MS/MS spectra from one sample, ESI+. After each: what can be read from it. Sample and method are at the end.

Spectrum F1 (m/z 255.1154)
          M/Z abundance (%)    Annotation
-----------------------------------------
     255.1159            31 C12H19N2O2S+ precursor
     237.1021            14
     227.1204             6
     201.0691             9 C8H13N2O2S+ (loss of C4H6)
     199.0535           100 C8H11N2O2S+ (loss of C4H8)
     185.0712             8
     167.0817             2
     156.0476             9 C7H10NOS+ (loss of C5H9NO)
     137.0709             3
     130.0685            15    C6H12NS+
     125.0710            16    C6H9N2O+
     113.0421             6      C6H9S+
      98.0604             2
      95.0859             2
      70.0658            42      C4H8N+
Best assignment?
Composition C12H19N2O2S+; not identified further. Retention 576 s.

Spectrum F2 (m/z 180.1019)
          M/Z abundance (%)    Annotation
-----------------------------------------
     180.1018           100 C10H14NO2+ precursor
     162.0912            38 C10H12NO+ (loss of H2O)
     162.0380             1
     152.1068             2
     147.0678            13    C9H9NO+•
     138.0913             1
     138.0549             1 C7H8NO2+ (loss of C3H6)
     137.0470             1
     134.0962             2
     134.0600             4 C8H8NO+ (loss of C2H6O)
     133.0522             5
     124.0758             2 C7H10NO+ (loss of C3H4O)
     121.0649             2 C8H9O+ (loss of C2H5NO)
     120.0810             4 C8H10N+ (loss of C2H4O2)
     106.0656             1
Best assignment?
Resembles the [M+H]+ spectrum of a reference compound (CCCNc1ccc(OC)cc1, m/z 166.1226); the precursor differs by +O -H2. 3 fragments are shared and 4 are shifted. Formula C10H13NO2, [M+H]+. Treat the relationship as a lead only. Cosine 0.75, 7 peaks. Retention 585 s.

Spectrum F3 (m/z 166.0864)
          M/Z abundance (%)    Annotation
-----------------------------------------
     166.0862            69 C9H12NO2+ precursor
     151.0624             3
     148.0753             2
     148.0211             2
     142.9669            10
     138.1277             5
     138.0912             4
     133.9747             2
     131.0493             3
     124.0867             2
     121.0651             3
     120.0810           100 C8H10N+ (loss of CH2O2)
     116.9722             2
     115.9644             4
     110.0968            11 C7H12N+ (loss of C2O2)
     110.0603             2
     107.0494             2
     103.0546             7 C8H7+ (loss of CH5NO2)
      93.0703             3
      82.0657            38 C5H8N+ (loss of C4H4O2)
      81.0579             3
      80.0500             2
Identity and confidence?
Composition C9H12NO2+; not identified further. Retention 590 s.

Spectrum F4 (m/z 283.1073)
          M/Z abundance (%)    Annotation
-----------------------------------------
     283.1078           100 C16H15N2O3+ precursor
     265.0971            65 C16H13N2O2+ (loss of H2O)
     247.0866            12 C16H11N2O+ (loss of 2 H2O)
     237.1024             7 C15H13N2O+ (loss of CH2O2)
     236.0941             3
     235.0867             6 C15H11N2O+ (loss of CH4O2)
     224.0934             2
     223.0865            15 C14H11N2O+ (loss of C2H4O2)
     222.0787            32 C14H10N2O+•
     219.0918             7 C15H11N2+ (loss of CH2O2 + H2O)
     213.0660             5 C12H9N2O2+ (loss of C4H6O)
     211.0865            13 C13H11N2O+ (loss of C3H4O2)
     207.0915             3 C14H11N2+ (loss of C2H4O3)
     206.0838             9  C14H10N2+•
     196.0993             3
     195.0916             3 C13H11N2+ (loss of C3H4O3)
     193.0760             3 C13H9N2+ (loss of C3H6O3)
     185.0710            34 C11H9N2O+ (loss of C5H6O2)
     183.0553             5   C11H7N2O+
     169.0759             9    C11H9N2+
     167.0602             5    C11H7N2+
     119.0494            53      C8H7O+
     109.0652             2
     105.0703             2
      93.0703             2
      91.0547             3       C7H7+
      83.0498             2
      72.0814             2
Best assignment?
C16H15N2O3+; most likely C16H14N2O3 as [M+H]+. No structure assigned. Retention 591 s.
Structure candidates, most likely first: 3,4,5-trihydroxy-1-(9H-pyrido[3,4-b]indol-1-yl)pentan-1-one, O=C(CC(O)C(O)CO)c1nccc2c1[nH]c1ccccc12 as [M+H-H2O]+ 0.05; O=C(CO)CCC(=O)c1nccc2c1[nH]c1ccccc12 as [M+H]+ (in silico) 0.04; OC12COC(Cc3nccc4c3[nH]c3ccccc34)C1O2 as [M+H]+ 0.04; not listed 0.87

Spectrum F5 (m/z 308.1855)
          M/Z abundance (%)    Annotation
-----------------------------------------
     308.1854             5 C17H26NO4+ precursor
     262.1800             9 C16H24NO2+ (loss of CH2O2)
     177.0909           100   C11H13O2+
     159.0804             2    C11H11O+
     149.0961            91    C10H13O+
     133.1012             9     C10H13+
     132.1019             2   C6H14NO2+
     131.0856            56     C10H11+
     121.1013             7      C9H13+
     121.0649             2      C8H9O+
     107.0858            10      C8H11+
     107.0494             3      C7H7O+
     105.0702            50       C8H9+
      93.0703             7       C7H9+
      91.0547            12       C7H7+
      86.0969            23     C5H12N+
      83.0497             5      C5H7O+
      79.0548             4       C6H7+
Identity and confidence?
C17H25NO4, seen as [M+H]+. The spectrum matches C-7-methyl substituted CFA-Ile, CCC(C)C(NC(=O)C1=CC(C)CC2C(=O)CCC12)C(=O)O (MSI level 2). Stereochemistry is not determined. Retention 615 s.

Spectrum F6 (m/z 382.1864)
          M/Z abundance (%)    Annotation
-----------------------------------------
     364.1761           100 C19H26NO6+ (loss of H2O)
     282.0971            44  C13H16NO6+
     248.1272            27
     243.1377            40   C16H19O2+
     220.1333            67  C13H18NO2+
     204.1020            22  C12H14NO2+
     200.0918            37   C9H14NO4+
     170.0448            27    C7H8NO4+
     163.0754            21   C10H11O2+
     156.1021            39   C8H14NO2+
     145.1009            18     C11H13+
     138.0914            55    C8H12NO+
     138.0550            53    C7H8NO2+
     120.0811            20     C8H10N+
     119.0855            21      C9H11+
     112.0396            38    C5H6NO2+
     110.0967            26     C7H12N+
     109.1014            22      C8H13+
     107.0859            27      C8H11+
     105.0703            45       C8H9+
      97.0654            24      C6H9O+
      95.0860            84      C7H11+
      93.0703            26       C7H9+
      91.0548            33       C7H7+
      86.0970            44     C5H12N+
      81.0705            47       C6H9+
      79.0548            27       C6H7+
      70.0658            24      C4H8N+
What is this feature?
C19H28NO7+; most likely C19H27NO7 as [M+H]+. No structure assigned. Retention 629 s.

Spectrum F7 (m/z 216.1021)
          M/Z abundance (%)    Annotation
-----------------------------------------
     216.1025           100 C13H14NO2+ precursor
     198.1127             6
     198.0752             7
     188.1062             8
     188.0709             4 C11H10NO2+ (loss of C2H4)
     184.0936             8
     180.0645             7
     170.0962            56 C12H12N+ (loss of CH2O2)
     168.0801            10 C12H10N+ (loss of CH4O2)
     166.0869             4 C9H12NO2+ (loss of C4H2)
     160.0755             6 C10H10NO+ (loss of C3H4O)
     148.0757             6 C9H10NO+ (loss of C4H4O)
     142.0125             6
     140.0332            12
     138.0914            24
     131.0492            12 C9H7O+ (loss of C4H7NO)
     121.0847             4
     120.0813             9 C8H10N+ (loss of C5H4O2)
     117.0700             4 C9H9+ (loss of C4H5NO2)
     107.0494             8      C7H7O+
     105.0704            11       C8H9+
     103.0547            16       C8H7+
      95.0133            37     C5H3O2+
      91.0547            19       C7H7+
      88.0399             9    C3H6NO2+
      86.0971             4
      83.0862             4
      79.0548             5       C6H7+
Identity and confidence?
C13H14NO2+; most likely C13H13NO2 as [M+H]+. No structure assigned. Retention 651 s.

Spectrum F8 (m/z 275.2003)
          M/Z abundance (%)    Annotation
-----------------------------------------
     275.2006           100 C18H27O2+ precursor
     257.1901            13 C18H25O+ (loss of H2O)
     239.1793             5 C18H23+ (loss of 2 H2O)
     203.1431             6 C14H19O+ (loss of C4H8O)
     185.1325             8 C14H17+ (loss of C4H10O2)
     183.1168             5
     173.1325             7     C13H17+
     163.1116             5    C11H15O+
     161.1325            10     C12H17+
     159.1169            18     C12H15+
     157.1012             5     C12H13+
     149.0960             5    C10H13O+
     147.1169            28     C11H15+
     145.1012            13     C11H13+
     133.1013            24     C10H13+
     131.0856            13     C10H11+
     121.1014             6      C9H13+
     119.0858            31      C9H11+
     117.0702             8       C9H9+
     109.1015             5      C8H13+
     107.0859             9      C8H11+
     105.0703            36       C8H9+
      95.0860            11      C7H11+
      93.0704            13       C7H9+
      91.0547            21       C7H7+
      83.0861             6      C6H11+
      81.0705            12       C6H9+
      79.0549             9       C6H7+
What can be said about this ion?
Composition C18H27O2+; not identified further. Retention 654 s.

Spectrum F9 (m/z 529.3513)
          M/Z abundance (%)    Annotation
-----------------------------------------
     529.3489            15 C32H49O6+ precursor
     511.3423            19 C32H47O5+ (loss of H2O)
     493.3311             8 C32H45O4+ (loss of 2 H2O)
     193.1224            10   C12H17O2+
     185.1173           100   C10H17O3+
     167.1063            23   C10H15O2+
     159.1170             8     C12H15+
     149.0961             8    C10H13O+
     147.1169             8     C11H15+
     139.1118            63     C9H15O+
     137.0961             9     C9H13O+
     135.1170             9     C10H15+
     135.0805            44     C9H11O+
     133.1014            11     C10H13+
     125.0962            24     C8H13O+
     123.0806            10     C8H11O+
     121.1015            24      C9H13+
     119.0859            16      C9H11+
     111.0808            19     C7H11O+
     109.1014            10      C8H13+
     109.0651            32      C7H9O+
     107.0859            43      C8H11+
     105.0704            11       C8H9+
      95.0862            18      C7H11+
      93.0703            14       C7H9+
      91.0549            11       C7H7+
      83.0861             8      C6H11+
      81.0705            18       C6H9+
Identity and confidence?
Composition C32H49O6+; not identified further. Retention 656 s.

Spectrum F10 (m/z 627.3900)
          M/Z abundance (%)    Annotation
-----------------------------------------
     220.1713            15
     189.1273            21    C13H17O+
     163.1124            16    C11H15O+
     161.0962            23    C11H13O+
     159.1176            17     C12H15+
     149.0964            19    C10H13O+
     145.1012            21     C11H13+
     137.0959            21     C9H13O+
     135.0806           100     C9H11O+
     133.1014            27     C10H13+
     131.0861            14     C10H11+
     127.0396            15
     125.0968            15     C8H13O+
     123.0806            41     C8H11O+
     121.1016            23      C9H13+
     121.0653            19      C8H9O+
     119.0856            25      C9H11+
     109.1016            28      C8H13+
     109.0653            31      C7H9O+
     107.0860            80      C8H11+
     105.0703            25       C8H9+
      95.0861            34      C7H11+
      95.0497            25      C6H7O+
      93.0704            39       C7H9+
      91.0548            29       C7H7+
      83.0498            54      C5H7O+
      81.0704            25       C6H9+
      79.0550            21       C6H7+
What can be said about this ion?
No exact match. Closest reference: carbenoxolone, CC1(C(=O)O)CCC2(C)CCC3(C)C(=CC(=O)C4C5(C)CCC(OC(=O)CCC(=O)O)C(C)(C)C5CCC43C)C2C1 ([M+H]+ 571.3629), shifted by +56.0262 (+C3H4O). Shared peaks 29, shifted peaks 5. Formula C37H54O8, [M+H]+. The link is tentative. Retention 659 s.

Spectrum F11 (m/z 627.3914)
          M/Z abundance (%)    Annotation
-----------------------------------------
     191.1432            14    C13H19O+
     173.1329            14     C13H17+
     163.1118            19    C11H15O+
     161.0964            19    C11H13O+
     155.0710            13
     153.0549            15
     149.0963            13    C10H13O+
     145.1015            15     C11H13+
     137.0963            14     C9H13O+
     135.0806           100     C9H11O+
     133.1013            23     C10H13+
     131.0858            12     C10H11+
     123.0808            32     C8H11O+
     121.1015            20      C9H13+
     121.0651            18      C8H9O+
     119.0856            26      C9H11+
     111.0807            13     C7H11O+
     109.1019            27      C8H13+
     109.0649            24      C7H9O+
     107.0860            87      C8H11+
     105.0702            32       C8H9+
      95.0861            44      C7H11+
      95.0498            24      C6H7O+
      93.0705            32       C7H9+
      91.0547            24       C7H7+
      83.0498            48      C5H7O+
      81.0705            24       C6H9+
      79.0548            17       C6H7+
Which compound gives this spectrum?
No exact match. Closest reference: carbenoxolone, CC1(C(=O)O)CCC2(C)CCC3(C)C(=CC(=O)C4C5(C)CCC(OC(=O)CCC(=O)O)C(C)(C)C5CCC43C)C2C1 ([M+H]+ 571.3629), shifted by +56.0262 (+C3H4O). 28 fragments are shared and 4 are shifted. So [M+H]+ of C37H54O8. Treat the relationship as a lead only. Retention 661 s.

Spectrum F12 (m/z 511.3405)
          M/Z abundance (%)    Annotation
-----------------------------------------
     511.3332            17
     493.3323             8 C32H45O4+ (loss of H2O)
     347.2216            12   C21H31O4+
     201.1024            12
     187.1116             7    C13H15O+
     185.1173           100   C10H17O3+
     167.1066            20   C10H15O2+
     163.1116            14    C11H15O+
     161.0961             9    C11H13O+
     159.1167             8     C12H15+
     139.1118            59     C9H15O+
     138.0549            10
     135.0806            42     C9H11O+
     133.1012            10     C10H13+
     125.0964            20     C8H13O+
     121.1015            25      C9H13+
     119.0857             9      C9H11+
     111.0809             8     C7H11O+
     109.1014             9      C8H13+
     109.0653            17      C7H9O+
     107.0860            40      C8H11+
     105.0703            13       C8H9+
     100.0399             8
      97.1016             8      C7H13+
      95.0860            15      C7H11+
      93.0704            12       C7H9+
      91.0547            11       C7H7+
      81.0705            13       C6H9+
What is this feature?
Composition C32H47O5+; not identified further. Retention 668 s.

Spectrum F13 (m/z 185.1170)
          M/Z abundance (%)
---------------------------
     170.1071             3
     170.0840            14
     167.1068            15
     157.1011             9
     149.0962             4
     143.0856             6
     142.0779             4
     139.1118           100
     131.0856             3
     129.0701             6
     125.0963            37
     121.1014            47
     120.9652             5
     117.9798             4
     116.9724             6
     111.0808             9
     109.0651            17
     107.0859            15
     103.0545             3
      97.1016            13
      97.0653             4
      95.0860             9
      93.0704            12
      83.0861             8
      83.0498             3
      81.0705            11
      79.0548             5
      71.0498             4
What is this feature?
Not annotated. Retention 673 s.

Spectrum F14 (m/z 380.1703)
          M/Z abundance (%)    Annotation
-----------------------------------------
     380.1684            35 C19H26NO7+ precursor
     362.1594            23 C19H24NO6+ (loss of H2O)
     286.0917            21 C12H16NO7+ (loss of C7H10)
     282.0968            14 C13H16NO6+ (loss of C6H10O)
     236.1279            28  C13H18NO3+
     218.1175            84  C13H16NO2+
     216.1231            55  C10H18NO4+
     202.1073            26   C9H16NO4+
     200.0917            26   C9H14NO4+
     179.0698            31   C10H11O3+
     161.0596            20    C10H9O2+
     154.0858            14   C8H12NO2+
     138.0913            19    C8H12NO+
     138.0551            14    C7H8NO2+
     138.0185            19    C6H4NO3+
     135.0806            42     C9H11O+
     123.0807            50     C8H11O+
     110.0968            17     C7H12N+
     107.0860            14      C8H11+
     107.0495            16      C7H7O+
     105.0703            26       C8H9+
      95.0860            52      C7H11+
      93.0704           100       C7H9+
      91.0547            23       C7H7+
      88.0399            70    C3H6NO2+
      81.0705            28       C6H9+
      81.0342            24      C5H5O+
      79.0549            25       C6H7+
Which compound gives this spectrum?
C19H26NO7+; most likely C19H25NO7 as [M+H]+. No structure assigned. Retention 678 s.

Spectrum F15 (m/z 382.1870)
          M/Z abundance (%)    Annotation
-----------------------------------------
     364.1747            84 C19H26NO6+ (loss of H2O)
     318.1701            40 C18H24NO4+ (loss of CH2O2 + H2O)
     300.2892            41
     283.2633            60
     242.1024            93  C11H16NO5+
     232.0970            86  C13H14NO3+
     223.1450            36
     202.1074           100   C9H16NO4+
     198.1130            23  C10H16NO3+
     176.0710            22  C10H10NO2+
     156.1018            22   C8H14NO2+
     156.0291            35    C6H6NO4+
     155.0817            42
     154.0499            28    C7H8NO3+
     138.0910            29    C8H12NO+
     138.0186            91    C6H4NO3+
     123.0806            33     C8H11O+
     121.0651            30      C8H9O+
     112.0396            20    C5H6NO2+
     107.0858            19      C8H11+
     105.0703            33       C8H9+
      95.0860            53      C7H11+
      93.0704            51       C7H9+
      91.0546            24       C7H7+
      88.0399            77    C3H6NO2+
      86.0970            21     C5H12N+
      83.0862            22      C6H11+
      81.0704            34       C6H9+
Annotation?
C19H28NO7+; most likely C19H27NO7 as [M+H]+. No structure assigned. Retention 681 s.

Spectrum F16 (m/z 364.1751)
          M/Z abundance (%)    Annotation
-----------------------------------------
     364.1765           100 C19H26NO6+ precursor
     346.1647            22 C19H24NO5+ (loss of H2O)
     320.2579            12
     318.1234            20
     308.1124            19 C15H18NO6+ (loss of C4H8)
     282.0974            29 C13H16NO6+ (loss of C6H10)
     243.1381            40   C16H19O2+
     232.0968            24  C13H14NO3+
     220.1340            53  C13H18NO2+
     202.1230            25   C13H16NO+
     200.0918            68   C9H14NO4+
     164.0705            15   C9H10NO2+
     156.0655            12   C7H10NO3+
     154.0865            23   C8H12NO2+
     147.0805            55    C10H11O+
     145.1011            11     C11H13+
     138.0550            28    C7H8NO2+
     123.0807            54     C8H11O+
     119.0859            18      C9H11+
     110.0968            23     C7H12N+
     105.0702            56       C8H9+
     105.0339            29      C7H5O+
      95.0860            85      C7H11+
      95.0496            12      C6H7O+
      93.0704            18       C7H9+
      91.0548            19       C7H7+
      81.0704            15       C6H9+
      81.0341            29      C5H5O+
Annotation?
Composition C19H26NO6+; not identified further. Retention 688 s.

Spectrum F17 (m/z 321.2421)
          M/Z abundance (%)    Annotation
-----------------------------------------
     321.2408           100 C20H33O3+ precursor
     303.2314            54 C20H31O2+ (loss of H2O)
     285.2213            16 C20H29O+ (loss of 2 H2O)
     185.0707            18
     159.1170            15     C12H15+
     149.0962            21    C10H13O+
     147.1170            14     C11H15+
     145.1013            22     C11H13+
     139.1118            14     C9H15O+
     135.1169            23     C10H15+
     135.0806            15     C9H11O+
     133.1014            30     C10H13+
     131.0856            31     C10H11+
     123.0805            15     C8H11O+
     121.1014            29      C9H13+
     119.0858            30      C9H11+
     117.0701            17       C9H9+
     109.1015            26      C8H13+
     109.0651            21      C7H9O+
     107.0859            44      C8H11+
     105.0703            35       C8H9+
      97.0652            20      C6H9O+
      95.0860            54      C7H11+
      93.0704            52       C7H9+
      91.0548            36       C7H7+
      83.0862            14      C6H11+
      81.0705            69       C6H9+
      79.0549            35       C6H7+
What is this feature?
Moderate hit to 6-Oxocativic acid, CC1=CC(=O)C2C(C)(C)CCCC2(C)C1CCC(C)CC(=O)O; C20H32O3 as [M+H]+. The formula is firmer than the structure. Could also be CC1=C(CCC(C)CC(=O)O)C2(C)CCCC(C)(C)C2C(=O)C1. Retention 699 s.

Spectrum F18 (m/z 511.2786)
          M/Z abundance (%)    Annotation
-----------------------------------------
     493.2681            84
     483.0714            24
     475.2592           100 C29H35N2O4+ (loss of 2 H2O)
     457.2502            24 C29H33N2O3+ (loss of 3 H2O)
     438.2298            16 C26H32NO5+ (loss of C3H7NO)
     420.2174            18 C26H30NO4+ (loss of C3H9NO2)
     402.2070            23  C26H28NO3+
     277.1597            17    C20H21O+
     251.1803            23     C19H23+
     209.1333            15     C16H17+
     183.0768            30  C8H11N2O3+
     154.0499            25    C7H8NO3+
     147.1177            16     C11H15+
     145.1017            19     C11H13+
     139.0864            46   C7H11N2O+
     133.1012            21     C10H13+
     121.1013            21      C9H13+
     120.0815            16     C8H10N+
     119.0858            24      C9H11+
     109.1019            20      C8H13+
     107.0861            33      C8H11+
     105.0704            30       C8H9+
     100.0401            17    C4H6NO2+
      95.0861            27      C7H11+
      93.0705            25       C7H9+
      91.0551            19       C7H7+
      83.0498            24      C5H7O+
      81.0705            24       C6H9+
What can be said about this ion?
C29H39N2O6+; most likely C29H38N2O6 as [M+H]+. No structure assigned. Retention 703 s.

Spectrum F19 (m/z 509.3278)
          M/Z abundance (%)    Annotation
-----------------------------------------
     509.3248            80 C32H45O5+ precursor
     201.1283            38    C14H17O+
     189.1274            56    C13H17O+
     187.1116            56    C13H15O+
     173.1325            63     C13H17+
     167.0706            42    C9H11O3+
     163.1119            40    C11H15O+
     161.0959            40    C11H13O+
     159.1170            64     C12H15+
     149.0965            51    C10H13O+
     145.1013            78     C11H13+
     143.0855            37     C11H11+
     135.0808            47     C9H11O+
     133.1013            64     C10H13+
     131.0857            42     C10H11+
     123.0808            66     C8H11O+
     121.1016            64      C9H13+
     121.0649            57      C8H9O+
     119.0860            77      C9H11+
     109.1015            51      C8H13+
     109.0649            68      C7H9O+
     107.0859           100      C8H11+
     105.0702            63       C8H9+
      95.0860            92      C7H11+
      93.0703            81       C7H9+
      91.0545            39       C7H7+
      83.0497            94      C5H7O+
      81.0705            72       C6H9+
Best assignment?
Tentative composition C32H45O5+. Retention 704 s.

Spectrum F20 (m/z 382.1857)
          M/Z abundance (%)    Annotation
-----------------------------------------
     382.1861            24 C19H28NO7+ precursor
     364.1752            28 C19H26NO6+ (loss of H2O)
     336.1805             8 C18H26NO5+ (loss of CH2O2)
     326.1237            18 C15H20NO7+ (loss of C4H8)
     312.1074            13 C14H18NO7+ (loss of C5H10)
     243.1377             8   C16H19O2+
     238.1436            13  C13H20NO3+
     220.1338            10  C13H18NO2+
     202.1073           100   C9H16NO4+
     200.0919            28   C9H14NO4+
     182.0811             8   C9H12NO3+
     181.0860            14   C10H13O3+
     174.1127            24   C8H16NO3+
     163.0753            11   C10H11O2+
     156.1021            22   C8H14NO2+
     154.0863            16   C8H12NO2+
     147.0803             9    C10H11O+
     138.0914            38    C8H12NO+
     123.0807            18     C8H11O+
     119.0858             9      C9H11+
     110.0968            14     C7H12N+
     105.0703             8       C8H9+
      95.0860            35      C7H11+
      93.0704            12       C7H9+
      88.0399            93    C3H6NO2+
      83.0497            10      C5H7O+
      81.0705            14       C6H9+
      79.0548             9       C6H7+
Identity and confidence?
Composition C19H28NO7+; not identified further. Retention 714 s.

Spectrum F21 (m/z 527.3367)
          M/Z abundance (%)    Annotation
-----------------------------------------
     527.3344            34 C32H47O6+ precursor
     491.2531            37
     189.1273            35    C13H17O+
     173.1324            32     C13H17+
     163.1118            42    C11H15O+
     161.0960            40    C11H13O+
     159.1170            42     C12H15+
     147.1171            42     C11H15+
     145.1011            41     C11H13+
     141.0911            44
     135.0809            36     C9H11O+
     133.1012            49     C10H13+
     131.0857            31     C10H11+
     127.0391            46
     123.0806            31     C8H11O+
     121.1015            49      C9H13+
     121.0651            51      C8H9O+
     119.0858            68      C9H11+
     109.1015            50      C8H13+
     109.0652            53      C7H9O+
     107.0860           100      C8H11+
     105.0703            53       C8H9+
      95.0860            71      C7H11+
      95.0497            35      C6H7O+
      93.0704            98       C7H9+
      91.0548            46       C7H7+
      83.0498            70      C5H7O+
      81.0705            42       C6H9+
Best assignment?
Level 3: related to the [M+H-H2O]+ ion of Alisol F 24-acetate, CC(=O)OC(C1CC(C)C2=C3CC(O)C4C5(C)CCC(=O)C(C)(C)C5CCC4(C)C3(C)CC2O1)C(C)(C)O, with +O -H2 (+13.9793 Da). 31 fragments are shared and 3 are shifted. Ion formula C32H47O6+. Treat the relationship as a lead only. Retention 715 s.

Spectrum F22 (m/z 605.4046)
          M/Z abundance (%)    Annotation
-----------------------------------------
     605.4033           100 C33H58NaO8+ precursor
     491.2984            21 C26H44NaO7+
     482.3474             1
     459.3088             6 C26H44NaO5+
     405.2619            22 C22H38NaO5+
     391.2484             2   C23H35O5+
     363.2151             2 C19H32NaO5+
     347.2188            10 C19H32NaO4+
     345.2038             8 C19H30NaO4+
     305.1725             1 C16H26NaO4+
     291.1862             2
     291.1564            29 C15H24NaO4+
     261.1480             2   C16H21O3+
     233.1149            11 C12H18NaO3+
     223.1299             6 C11H20NaO3+
     159.1173             1     C12H15+
     151.1118             1
     151.0728            10  C7H12NaO2+
     135.0808             2     C9H11O+
     131.0861             1     C10H11+
     121.1013             1      C9H13+
     119.0856             2      C9H11+
     109.0657             1      C7H9O+
     107.0860             2      C8H11+
     105.0704             3       C8H9+
      95.0863             2      C7H11+
      93.0707             4       C7H9+
      81.0708             3       C6H9+
Which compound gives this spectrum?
C33H58NaO8+; most likely C33H58O8 as [M+Na]+. No structure assigned. Retention 719 s.

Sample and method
Instrument: Q Exactive
Preparation in this study: Agar plate cultures extracted with ethyl acetate, dried, redissolved in methanol; Vanquish UHPLC, C18 column, water/acetonitrile with formic acid gradient, Q Exactive Orbitrap, mixed polarity mode.
Run type: medium control
Medium: modified maltose-yeast extract-malt extract agar
Study: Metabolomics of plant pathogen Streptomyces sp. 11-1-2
Tags: Streptomyces, Phytotoxin, Plant pathogen, metabolomics
